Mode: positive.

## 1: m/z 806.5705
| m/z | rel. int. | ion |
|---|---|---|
| 125.0003 | 35 |  |
| 184.0740 | 999 | C5H15NO4P+ |
| 185.0775 | 69 |  |
| 623.5059 | 30 |  |
| 806.5670 | 300 | C46H81NO8P+ precursor |
Level 3: PC 38:6 | C46H80NO8P | [M+H]+. RT 636 s.

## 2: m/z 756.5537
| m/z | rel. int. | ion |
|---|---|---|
| 124.9997 | 50 | C2H6O4P+ |
| 184.0737 | 999 | C5H15NO4P+ |
| 185.0800 | 35 |  |
| 613.5333 | 30 |  |
| 614.5228 | 25 |  |
| 756.5563 | 173 | C42H79NO8P+ precursor |
Lipid: PC 34:3 (C42H78NO8P, [M+H]+). RT 606 s.

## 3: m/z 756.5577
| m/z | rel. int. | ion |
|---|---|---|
| 124.9990 | 47 |  |
| 184.0742 | 999 | C5H15NO4P+ |
| 185.0762 | 71 |  |
| 613.5217 | 22 |  |
| 754.5162 | 25 |  |
| 754.5746 | 27 |  |
| 756.5570 | 127 | C42H79NO8P+ precursor |
Lipid: PC 34:3 (C42H78NO8P, [M+H]+). RT 594 s.

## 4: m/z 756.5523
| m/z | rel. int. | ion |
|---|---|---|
| 125.0007 | 49 | C2H6O4P+ |
| 184.0739 | 999 | C5H15NO4P+ |
| 185.0758 | 45 |  |
| 756.5552 | 189 | C42H79NO8P+ precursor |
Level 3: PC 34:3 | C42H78NO8P | [M+H]+. Only the total of carbons and double bonds is known. RT 627 s.

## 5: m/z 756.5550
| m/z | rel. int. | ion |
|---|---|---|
| 125.0009 | 65 | C2H6O4P+ |
| 184.0735 | 999 | C5H15NO4P+ |
| 185.0752 | 38 |  |
| 756.5491 | 165 | C42H79NO8P+ precursor |
Fragments are those of a phosphatidylcholine. Mass fits PC 34:3, C42H78NO8P, as [M+H]+. Sum composition; the individual chains are not resolved. RT 625 s.

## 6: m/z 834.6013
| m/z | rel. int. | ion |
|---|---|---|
| 125.0046 | 25 |  |
| 184.0736 | 999 | C5H15NO4P+ |
| 185.0767 | 46 |  |
| 186.0771 | 20 |  |
| 575.5026 | 37 |  |
| 576.5098 | 28 |  |
| 577.5200 | 35 |  |
| 649.5103 | 50 |  |
| 651.5379 | 62 | C43H71O4+ |
| 652.5427 | 32 |  |
| 653.5526 | 22 |  |
| 834.5978 | 309 | C48H85NO8P+ precursor |
Fragments are those of a phosphatidylcholine. Mass fits PC 40:6, C48H84NO8P, as [M+H]+. RT 621 s.

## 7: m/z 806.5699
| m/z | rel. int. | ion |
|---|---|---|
| 125.0004 | 30 |  |
| 184.0739 | 999 | C5H15NO4P+ |
| 185.0782 | 55 |  |
| 806.5702 | 387 | C46H81NO8P+ precursor |
Level 3: PC 38:6 | C46H80NO8P | [M+H]+. RT 641 s.

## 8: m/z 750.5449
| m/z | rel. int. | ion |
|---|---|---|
| 119.0563 | 34 |  |
| 123.1128 | 30 |  |
| 124.9995 | 90 | C2H6O4P+ |
| 133.1010 | 38 |  |
| 147.1213 | 39 |  |
| 184.0743 | 999 | C5H15NO4P+ |
| 185.0799 | 91 |  |
| 211.2140 | 30 |  |
| 270.0613 | 32 |  |
| 275.0910 | 32 |  |
| 278.8811 | 28 |  |
| 303.2028 | 31 |  |
| 361.2751 | 106 | C23H37O3+ |
| 362.2780 | 46 |  |
| 387.2862 | 49 |  |
| 387.3142 | 39 |  |
| 390.2765 | 49 | C20H41NO4P+ |
| 488.1461 | 37 |  |
| 518.3946 | 42 |  |
| 574.9087 | 37 |  |
| 576.5671 | 31 |  |
| 577.5258 | 149 | C40H67NO+• |
| 578.5294 | 87 |  |
| 609.5284 | 77 | C41H69O3+ |
| 746.5638 | 120 |  |
| 747.4749 | 34 |  |
| 747.5713 | 206 |  |
| 748.5907 | 108 |  |
Ion formula probably C43H77NO7P+. Likely class: Glycerophospholipids. RT 584 s.

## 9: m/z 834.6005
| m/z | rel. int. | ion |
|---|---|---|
| 125.0020 | 56 |  |
| 184.0733 | 999 | C5H15NO4P+ |
| 185.0740 | 61 |  |
| 186.0771 | 36 |  |
| 208.0016 | 25 |  |
| 575.5095 | 54 |  |
| 577.5253 | 51 |  |
| 649.5167 | 53 | C36H74O7P+ |
| 651.5374 | 150 |  |
| 652.5274 | 34 |  |
| 653.5510 | 23 |  |
| 832.5872 | 58 |  |
| 834.5995 | 393 | C48H85NO8P+ precursor |
Level 3: PC 40:6 | C48H84NO8P | [M+H]+. RT 617 s.

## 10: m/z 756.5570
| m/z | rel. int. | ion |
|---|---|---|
| 124.9994 | 25 |  |
| 184.0742 | 999 | C5H15NO4P+ |
| 185.0784 | 38 |  |
| 756.5538 | 136 | C42H79NO8P+ precursor |
Lipid: PC 34:3 (C42H78NO8P, [M+H]+). RT 591 s.

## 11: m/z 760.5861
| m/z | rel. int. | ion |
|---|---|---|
| 125.0006 | 59 | C2H6O4P+ |
| 184.0737 | 999 | C5H15NO4P+ |
| 185.0756 | 72 |  |
| 577.5219 | 59 | C37H69O4+ |
| 757.5599 | 87 |  |
| 758.5682 | 110 |  |
| 760.5833 | 455 | C42H83NO8P+ precursor |
phosphatidylcholine; PC 34:1; C42H82NO8P; [M+H]+. RT 620 s.

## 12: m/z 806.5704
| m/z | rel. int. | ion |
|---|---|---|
| 125.0018 | 33 |  |
| 184.0738 | 999 | C5H15NO4P+ |
| 185.0742 | 39 |  |
| 623.5057 | 40 |  |
| 625.5248 | 29 |  |
| 806.5693 | 258 | C46H81NO8P+ precursor |
[M+H]+ of PC 38:6, C46H80NO8P (rule-based lipid annotation). RT 634 s.

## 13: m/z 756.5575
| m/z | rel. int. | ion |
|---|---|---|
| 86.0961 | 34 |  |
| 125.0002 | 43 | C2H6O4P+ |
| 184.0743 | 999 | C5H15NO4P+ |
| 185.0796 | 70 |  |
| 186.0791 | 30 |  |
| 754.5148 | 23 |  |
| 754.5831 | 27 |  |
| 756.5577 | 199 | C42H79NO8P+ precursor |
Level 3: PC 34:3 | C42H78NO8P | [M+H]+. RT 589 s.

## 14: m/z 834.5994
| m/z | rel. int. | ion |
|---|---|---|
| 125.0005 | 35 |  |
| 184.0736 | 999 | C5H15NO4P+ |
| 185.0760 | 65 |  |
| 577.5165 | 28 |  |
| 649.5240 | 30 |  |
| 651.5358 | 47 |  |
| 834.6020 | 250 | C48H85NO8P+ precursor |
Lipid: PC 40:6 (C48H84NO8P, [M+H]+). RT 628 s.

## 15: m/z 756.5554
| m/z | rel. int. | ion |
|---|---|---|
| 124.9996 | 36 |  |
| 184.0747 | 999 | C5H15NO4P+ |
| 756.5493 | 117 | C42H79NO8P+ precursor |
PC 34:3, C42H78NO8P, [M+H]+; phosphatidylcholine by its class-specific fragments. Sum composition; the individual chains are not resolved. RT 599 s.

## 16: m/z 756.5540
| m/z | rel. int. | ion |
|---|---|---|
| 125.0018 | 81 |  |
| 184.0737 | 999 | C5H15NO4P+ |
| 185.0785 | 42 |  |
| 754.5608 | 32 |  |
| 756.5571 | 189 | C42H79NO8P+ precursor |
[M+H]+ of PC 34:3, C42H78NO8P (rule-based lipid annotation). RT 604 s.

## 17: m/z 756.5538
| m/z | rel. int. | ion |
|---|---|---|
| 184.0740 | 999 | C5H15NO4P+ |
| 185.0764 | 28 |  |
| 756.5557 | 161 | C42H79NO8P+ precursor |
phosphatidylcholine; PC 34:3; C42H78NO8P; [M+H]+. Only the total of carbons and double bonds is known. RT 605 s.

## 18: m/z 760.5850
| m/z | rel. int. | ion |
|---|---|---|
| 124.9988 | 36 |  |
| 184.0737 | 999 | C5H15NO4P+ |
| 185.0766 | 42 |  |
| 264.2680 | 24 |  |
| 577.5183 | 58 | C37H69O4+ |
| 578.5269 | 39 |  |
| 757.5590 | 100 |  |
| 758.5640 | 156 |  |
| 760.5880 | 439 | C42H83NO8P+ precursor |
Fragments are those of a phosphatidylcholine. Mass fits PC 34:1, C42H82NO8P, as [M+H]+. RT 618 s.

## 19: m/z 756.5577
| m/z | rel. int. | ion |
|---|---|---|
| 125.0005 | 44 | C2H6O4P+ |
| 184.0405 | 25 |  |
| 184.0749 | 999 |  |
| 756.5575 | 230 | C42H79NO8P+ precursor |
[M+H]+ of PC 34:3, C42H78NO8P (rule-based lipid annotation). RT 590 s.

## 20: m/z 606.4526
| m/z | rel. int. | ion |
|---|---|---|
| 86.0945 | 38 |  |
| 104.1067 | 236 | C5H14NO+ |
| 105.1109 | 39 |  |
| 106.0501 | 119 | C3H8NO3+ |
| 121.1077 | 34 |  |
| 124.9996 | 92 | C2H6O4P+ |
| 155.0108 | 43 | C3H8O5P+ |
| 156.0150 | 35 |  |
| 184.0168 | 44 | C7H7NO3P+ |
| 184.0744 | 544 | C5H15NO4P+ |
| 185.1862 | 38 |  |
| 208.1080 | 44 |  |
| 242.2708 | 37 |  |
| 298.3286 | 39 |  |
| 309.2755 | 34 |  |
| 349.3469 | 43 | C24H45O+ |
| 423.3841 | 148 | C27H51O3+ |
| 424.3826 | 32 |  |
| 436.3815 | 49 | C27H50NO3+ |
| 437.3930 | 37 |  |
| 503.3724 | 35 |  |
| 504.2735 | 32 |  |
| 538.2994 | 32 |  |
| 576.0250 | 37 |  |
| 588.4360 | 49 |  |
| 590.3871 | 45 |  |
| 603.5135 | 35 |  |
| 606.4495 | 999 | C32H65NO7P+ precursor |
lysophosphatidylcholine; LPC 24:1; C32H64NO7P; [M+H]+. RT 624 s.

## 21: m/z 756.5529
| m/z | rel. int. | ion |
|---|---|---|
| 125.0010 | 32 |  |
| 184.0739 | 999 | C5H15NO4P+ |
| 185.0743 | 63 |  |
| 756.5537 | 206 | C42H79NO8P+ precursor |
PC 34:3, C42H78NO8P, [M+H]+; phosphatidylcholine by its class-specific fragments. RT 634 s.

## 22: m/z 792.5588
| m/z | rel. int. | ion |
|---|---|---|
| 95.0839 | 22 |  |
| 184.0212 | 31 |  |
| 184.0746 | 999 | C5H15NO4P+ |
| 185.0758 | 58 |  |
| 186.0785 | 25 |  |
| 341.3057 | 35 |  |
| 352.2864 | 31 |  |
| 385.2795 | 21 |  |
| 603.5352 | 41 | C39H71O4+ |
| 604.5406 | 47 |  |
| 605.5510 | 323 | C39H73O4+ |
| 606.5566 | 132 |  |
| 607.5524 | 56 |  |
| 651.5347 | 196 |  |
| 652.5383 | 104 |  |
| 653.5392 | 24 |  |
| 788.6132 | 171 |  |
| 789.6216 | 150 |  |
| 790.5684 | 90 |  |
| 792.5606 | 113 | C45H79NO8P+ precursor |
Composition C45H79NO8P+; not identified further. Likely class: Glycerophospholipids. RT 641 s.

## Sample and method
Sample origin: Mus musculus
MS platform: Bruker impact HD (Q-TOF)
Study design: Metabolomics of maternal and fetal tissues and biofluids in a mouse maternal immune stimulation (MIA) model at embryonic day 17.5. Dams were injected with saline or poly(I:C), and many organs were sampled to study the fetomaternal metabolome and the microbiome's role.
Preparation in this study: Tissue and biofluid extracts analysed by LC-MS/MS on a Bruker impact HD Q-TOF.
Treatment: poly(I:C) (maternal immune stimulation)
Time: embryonic day 17.5
Material: fetal intestine
Title: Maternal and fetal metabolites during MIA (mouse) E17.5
